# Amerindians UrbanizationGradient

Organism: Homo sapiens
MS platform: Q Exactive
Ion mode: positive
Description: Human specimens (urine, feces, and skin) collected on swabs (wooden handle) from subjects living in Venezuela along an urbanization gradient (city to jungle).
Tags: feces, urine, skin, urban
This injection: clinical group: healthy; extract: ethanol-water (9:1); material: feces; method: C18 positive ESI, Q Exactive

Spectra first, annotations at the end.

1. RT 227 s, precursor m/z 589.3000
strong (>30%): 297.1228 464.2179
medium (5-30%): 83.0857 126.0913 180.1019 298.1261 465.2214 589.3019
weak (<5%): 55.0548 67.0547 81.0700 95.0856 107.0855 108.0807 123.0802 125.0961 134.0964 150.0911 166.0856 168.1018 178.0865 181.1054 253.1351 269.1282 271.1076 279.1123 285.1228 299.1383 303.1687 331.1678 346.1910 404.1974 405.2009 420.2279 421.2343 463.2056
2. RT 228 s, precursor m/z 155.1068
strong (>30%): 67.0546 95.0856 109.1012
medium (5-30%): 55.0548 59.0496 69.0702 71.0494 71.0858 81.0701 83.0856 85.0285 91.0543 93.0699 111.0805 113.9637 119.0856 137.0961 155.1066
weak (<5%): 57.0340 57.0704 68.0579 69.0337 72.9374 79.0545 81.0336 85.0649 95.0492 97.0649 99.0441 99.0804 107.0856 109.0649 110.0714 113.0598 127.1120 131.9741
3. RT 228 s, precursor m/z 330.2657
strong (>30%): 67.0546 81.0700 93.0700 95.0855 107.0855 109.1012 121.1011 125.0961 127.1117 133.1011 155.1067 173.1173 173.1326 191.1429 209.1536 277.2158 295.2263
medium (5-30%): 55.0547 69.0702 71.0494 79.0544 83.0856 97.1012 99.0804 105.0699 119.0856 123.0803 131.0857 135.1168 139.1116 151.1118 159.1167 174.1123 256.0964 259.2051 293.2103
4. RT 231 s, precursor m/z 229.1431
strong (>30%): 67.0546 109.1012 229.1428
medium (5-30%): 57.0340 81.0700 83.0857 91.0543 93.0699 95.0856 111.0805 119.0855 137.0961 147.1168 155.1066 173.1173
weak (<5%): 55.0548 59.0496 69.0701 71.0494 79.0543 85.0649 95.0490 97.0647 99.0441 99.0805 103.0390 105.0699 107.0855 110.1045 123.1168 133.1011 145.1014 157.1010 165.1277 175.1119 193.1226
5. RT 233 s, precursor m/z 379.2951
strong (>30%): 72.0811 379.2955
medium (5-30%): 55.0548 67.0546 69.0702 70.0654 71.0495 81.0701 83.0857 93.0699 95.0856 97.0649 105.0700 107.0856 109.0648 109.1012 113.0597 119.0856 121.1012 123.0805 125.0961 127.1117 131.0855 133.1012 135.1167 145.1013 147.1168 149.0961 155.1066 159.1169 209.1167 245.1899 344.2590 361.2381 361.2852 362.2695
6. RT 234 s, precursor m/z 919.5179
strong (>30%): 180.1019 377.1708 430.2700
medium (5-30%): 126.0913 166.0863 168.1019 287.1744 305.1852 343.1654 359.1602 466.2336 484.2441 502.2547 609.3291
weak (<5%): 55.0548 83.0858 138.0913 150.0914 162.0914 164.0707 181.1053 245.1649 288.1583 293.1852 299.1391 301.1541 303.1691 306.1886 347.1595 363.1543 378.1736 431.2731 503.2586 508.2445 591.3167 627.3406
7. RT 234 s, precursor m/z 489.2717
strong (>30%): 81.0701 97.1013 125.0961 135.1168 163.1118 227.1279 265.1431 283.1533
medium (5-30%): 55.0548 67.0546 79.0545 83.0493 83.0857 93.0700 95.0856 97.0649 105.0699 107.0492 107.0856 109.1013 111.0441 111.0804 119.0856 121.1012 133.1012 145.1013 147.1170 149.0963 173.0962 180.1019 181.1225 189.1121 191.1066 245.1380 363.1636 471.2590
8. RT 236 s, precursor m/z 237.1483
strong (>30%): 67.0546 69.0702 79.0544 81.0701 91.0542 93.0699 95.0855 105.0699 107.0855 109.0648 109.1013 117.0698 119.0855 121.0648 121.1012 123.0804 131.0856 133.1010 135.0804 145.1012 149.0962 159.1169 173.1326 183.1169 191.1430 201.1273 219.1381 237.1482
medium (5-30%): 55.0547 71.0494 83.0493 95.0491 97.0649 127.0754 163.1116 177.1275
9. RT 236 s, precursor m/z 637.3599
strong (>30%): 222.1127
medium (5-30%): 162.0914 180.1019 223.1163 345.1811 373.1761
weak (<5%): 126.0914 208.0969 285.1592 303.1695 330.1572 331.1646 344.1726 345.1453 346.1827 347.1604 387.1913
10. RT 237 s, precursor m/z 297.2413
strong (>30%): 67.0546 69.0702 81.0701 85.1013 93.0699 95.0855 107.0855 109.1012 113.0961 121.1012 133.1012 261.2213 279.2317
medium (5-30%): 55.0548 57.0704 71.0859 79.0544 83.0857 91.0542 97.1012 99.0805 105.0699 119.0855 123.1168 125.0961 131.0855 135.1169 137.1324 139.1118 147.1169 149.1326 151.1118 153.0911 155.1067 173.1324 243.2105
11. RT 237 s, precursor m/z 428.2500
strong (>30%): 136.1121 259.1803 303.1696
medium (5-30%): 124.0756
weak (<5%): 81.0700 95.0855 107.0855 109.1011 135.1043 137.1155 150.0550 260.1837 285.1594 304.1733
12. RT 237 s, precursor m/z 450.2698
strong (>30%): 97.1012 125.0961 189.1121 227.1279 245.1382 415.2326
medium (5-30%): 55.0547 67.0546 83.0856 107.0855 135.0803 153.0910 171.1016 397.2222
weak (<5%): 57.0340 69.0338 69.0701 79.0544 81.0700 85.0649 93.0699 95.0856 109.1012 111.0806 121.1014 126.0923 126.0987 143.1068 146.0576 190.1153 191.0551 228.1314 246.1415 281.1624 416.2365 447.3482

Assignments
1 (589.3000): Likely formula C33H40N4O6 ([M+H]+, ion C33H41N4O6+). Likely class: Tetrapyrroles and derivatives.
Peak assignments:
m/z 589.3019 C33H41N4O6+ precursor
m/z 464.2179 C26H30N3O5+
m/z 404.1974 C24H26N3O3+
m/z 299.1383 C17H19N2O3+
m/z 297.1228 C17H17N2O3+
m/z 180.1019 C10H14NO2+
m/z 126.0913 C7H12NO+
m/z 83.0857 C6H11+
Structure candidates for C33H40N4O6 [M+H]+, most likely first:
CCC1=C(C)C(C=c2[nH]c(=Cc3[nH]c(CC4NC(=O)C(C)=C4CC)c(C)c3CCC(=O)O)c(CCC(=O)O)c2C)=NC1=O (30%)
none of these (70%)
2 (155.1068): Ion formula C9H15O2+; adduct and structure open. Possibly an in-source product of 3.
Peak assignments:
m/z 155.1066 C9H15O2+ precursor
m/z 137.0961 C9H13O+ (H2O lost)
m/z 119.0856 C9H11+ (2 H2O lost)
m/z 111.0805 C7H11O+ (C2H4O lost)
m/z 109.1012 C8H13+ (CH2O2 lost)
m/z 109.0649 C7H9O+ (C2H6O lost)
m/z 99.0804 C6H11O+ (C3H4O lost)
m/z 97.0649 C6H9O+ (C3H6O lost)
m/z 95.0856 C7H11+ (C2H4O2 lost)
m/z 95.0492 C6H7O+ (C3H8O lost)
m/z 93.0699 C7H9+ (C2H6O2 lost)
m/z 91.0543 C7H7+ (C2H8O2 lost)
m/z 85.0285 C4H5O2+ (C5H10 lost)
m/z 83.0856 C6H11+ (C3H4O2 lost)
m/z 81.0701 C6H9+ (C3H6O2 lost)
m/z 71.0858 C5H11+ (C4H4O2 lost)
m/z 71.0494 C4H7O+ (C5H8O lost)
m/z 69.0702 C5H9+ (C4H6O2 lost)
m/z 67.0546 C5H7+ (C4H8O2 lost)
m/z 59.0496 C3H7O+ (C6H8O lost)
m/z 57.0340 C3H5O+ (C6H10O lost)
m/z 55.0548 C4H7+
3 (330.2657): Ion formula C18H36NO4+; adduct and structure open.
Peak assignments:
m/z 295.2263 C18H31O3+ (H2O + NH3 lost)
m/z 277.2158 C18H29O2+ (2 H2O + NH3 lost)
m/z 259.2051 C18H27O+ (H9NO3 lost)
m/z 174.1123 C8H16NO3+
m/z 173.1326 C13H17+
m/z 173.1173 C9H17O3+
m/z 159.1167 C12H15+
m/z 155.1067 C9H15O2+
m/z 151.1118 C10H15O+
m/z 139.1116 C9H15O+
m/z 131.0857 C10H11+
m/z 127.1117 C8H15O+
m/z 125.0961 C8H13O+
m/z 123.0803 C8H11O+
m/z 119.0856 C9H11+
m/z 109.1012 C8H13+
m/z 107.0855 C8H11+
m/z 105.0699 C8H9+
m/z 99.0804 C6H11O+
m/z 97.1012 C7H13+
m/z 95.0855 C7H11+
m/z 93.0700 C7H9+
m/z 83.0856 C6H11+
m/z 81.0700 C6H9+
m/z 79.0544 C6H7+
m/z 71.0494 C4H7O+
m/z 69.0702 C5H9+
m/z 67.0546 C5H7+
m/z 55.0547 C4H7+
4 (229.1431): Ion formula C12H21O4+; adduct and structure open.
Peak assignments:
m/z 229.1428 C12H21O4+ precursor
m/z 173.1173 C9H17O3+ (C3H4O lost)
m/z 155.1066 C9H15O2+ (C3H6O2 lost)
m/z 147.1168 C11H15+ (CH6O4 lost)
m/z 137.0961 C9H13O+ (C3H8O3 lost)
m/z 119.0855 C9H11+
m/z 111.0805 C7H11O+
m/z 109.1012 C8H13+
m/z 95.0856 C7H11+
m/z 93.0699 C7H9+
m/z 91.0543 C7H7+
m/z 83.0857 C6H11+
m/z 81.0700 C6H9+
m/z 71.0494 C4H7O+
m/z 67.0546 C5H7+
m/z 57.0340 C3H5O+
5 (379.2951): Likely formula C22H38N2O3 ([M+H]+, ion C22H39N2O3+).
Peak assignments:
m/z 379.2955 C22H39N2O3+ precursor
m/z 362.2695 C22H36NO3+ (NH3 lost)
m/z 361.2852 C22H37N2O2+ (H2O lost)
m/z 344.2590 C22H34NO2+ (H2O + NH3 lost)
m/z 245.1899 C17H25O+
m/z 209.1167 C12H17O3+
m/z 159.1169 C12H15+
m/z 155.1066 C9H15O2+
m/z 149.0961 C10H13O+
m/z 147.1168 C11H15+
m/z 145.1013 C11H13+
m/z 131.0855 C10H11+
m/z 127.1117 C8H15O+
m/z 125.0961 C8H13O+
m/z 123.0805 C8H11O+
m/z 119.0856 C9H11+
m/z 113.0597 C6H9O2+
m/z 109.1012 C8H13+
m/z 109.0648 C7H9O+
m/z 107.0856 C8H11+
m/z 105.0700 C8H9+
m/z 97.0649 C6H9O+
m/z 95.0856 C7H11+
m/z 93.0699 C7H9+
m/z 83.0857 C6H11+
m/z 81.0701 C6H9+
m/z 72.0811 C4H10N+
m/z 71.0495 C4H7O+
m/z 70.0654 C4H8N+
m/z 69.0702 C5H9+
m/z 67.0546 C5H7+
m/z 55.0548 C4H7+
6 (919.5179): No confident match or formula.
7 (489.2717): Ion formula C24H41O10+; adduct and structure open.
Peak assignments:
m/z 471.2590 C24H39O9+ (H2O lost)
m/z 363.1636 C16H27O9+
m/z 283.1533 C15H23O5+
m/z 265.1431 C15H21O4+
m/z 245.1380 C12H21O5+
m/z 227.1279 C12H19O4+
m/z 191.1066 C12H15O2+
m/z 189.1121 C9H17O4+
m/z 181.1225 C11H17O2+
m/z 173.0962 C12H13O+
m/z 163.1118 C11H15O+
m/z 149.0963 C10H13O+
m/z 147.1170 C11H15+
m/z 145.1013 C11H13+
m/z 125.0961 C8H13O+
m/z 119.0856 C9H11+
m/z 111.0804 C7H11O+
m/z 111.0441 C6H7O2+
m/z 109.1013 C8H13+
m/z 107.0856 C8H11+
m/z 107.0492 C7H7O+
m/z 105.0699 C8H9+
m/z 97.1013 C7H13+
m/z 97.0649 C6H9O+
m/z 95.0856 C7H11+
m/z 93.0700 C7H9+
m/z 83.0857 C6H11+
m/z 83.0493 C5H7O+
m/z 81.0701 C6H9+
m/z 79.0545 C6H7+
m/z 67.0546 C5H7+
m/z 55.0548 C4H7+
8 (237.1483): Ion formula C14H21O3+; adduct and structure open.
Peak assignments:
m/z 237.1482 C14H21O3+ precursor
m/z 219.1381 C14H19O2+ (H2O lost)
m/z 201.1273 C14H17O+ (2 H2O lost)
m/z 191.1430 C13H19O+ (CH2O2 lost)
m/z 183.1169 C14H15+ (3 H2O lost)
m/z 177.1275 C12H17O+ (C2H4O2 lost)
m/z 173.1326 C13H17+ (CH2O2 + H2O lost)
m/z 163.1116 C11H15O+ (C3H6O2 lost)
m/z 159.1169 C12H15+ (C2H6O3 lost)
m/z 149.0962 C10H13O+ (C4H8O2 lost)
m/z 145.1012 C11H13+ (C3H8O3 lost)
m/z 135.0804 C9H11O+
m/z 131.0856 C10H11+
m/z 127.0754 C7H11O2+
m/z 123.0804 C8H11O+
m/z 121.0648 C8H9O+
m/z 119.0855 C9H11+
m/z 117.0698 C9H9+
m/z 109.1013 C8H13+
m/z 109.0648 C7H9O+
m/z 107.0855 C8H11+
m/z 105.0699 C8H9+
m/z 97.0649 C6H9O+
m/z 95.0855 C7H11+
m/z 95.0491 C6H7O+
m/z 93.0699 C7H9+
m/z 91.0542 C7H7+
m/z 83.0493 C5H7O+
m/z 81.0701 C6H9+
m/z 79.0544 C6H7+
m/z 71.0494 C4H7O+
m/z 69.0702 C5H9+
m/z 67.0546 C5H7+
m/z 55.0547 C4H7+
9 (637.3599): Not annotated.
10 (297.2413): Ion formula C18H33O3+; adduct and structure open.
Peak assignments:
m/z 279.2317 C18H31O2+ (H2O lost)
m/z 261.2213 C18H29O+ (2 H2O lost)
m/z 243.2105 C18H27+ (3 H2O lost)
m/z 155.1067 C9H15O2+
m/z 153.0911 C9H13O2+
m/z 151.1118 C10H15O+
m/z 149.1326 C11H17+
m/z 147.1169 C11H15+
m/z 139.1118 C9H15O+
m/z 137.1324 C10H17+
m/z 131.0855 C10H11+
m/z 125.0961 C8H13O+
m/z 123.1168 C9H15+
m/z 119.0855 C9H11+
m/z 113.0961 C7H13O+
m/z 109.1012 C8H13+
m/z 107.0855 C8H11+
m/z 105.0699 C8H9+
m/z 99.0805 C6H11O+
m/z 97.1012 C7H13+
m/z 95.0855 C7H11+
m/z 93.0699 C7H9+
m/z 91.0542 C7H7+
m/z 85.1013 C6H13+
m/z 83.0857 C6H11+
m/z 81.0701 C6H9+
m/z 79.0544 C6H7+
m/z 71.0859 C5H11+
m/z 69.0702 C5H9+
m/z 67.0546 C5H7+
m/z 57.0704 C4H9+
m/z 55.0548 C4H7+
11 (428.2500): Not annotated.
12 (450.2698): Tentative composition C21H40NO9+.
Peak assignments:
m/z 415.2326 C21H35O8+ (H2O + NH3 lost)
m/z 397.2222 C21H33O7+ (2 H2O + NH3 lost)
m/z 245.1382 C12H21O5+
m/z 227.1279 C12H19O4+
m/z 189.1121 C9H17O4+
m/z 171.1016 C9H15O3+
m/z 153.0910 C9H13O2+
m/z 135.0803 C9H11O+
m/z 125.0961 C8H13O+
m/z 107.0855 C8H11+
m/z 97.1012 C7H13+
m/z 83.0856 C6H11+
m/z 67.0546 C5H7+
m/z 55.0547 C4H7+
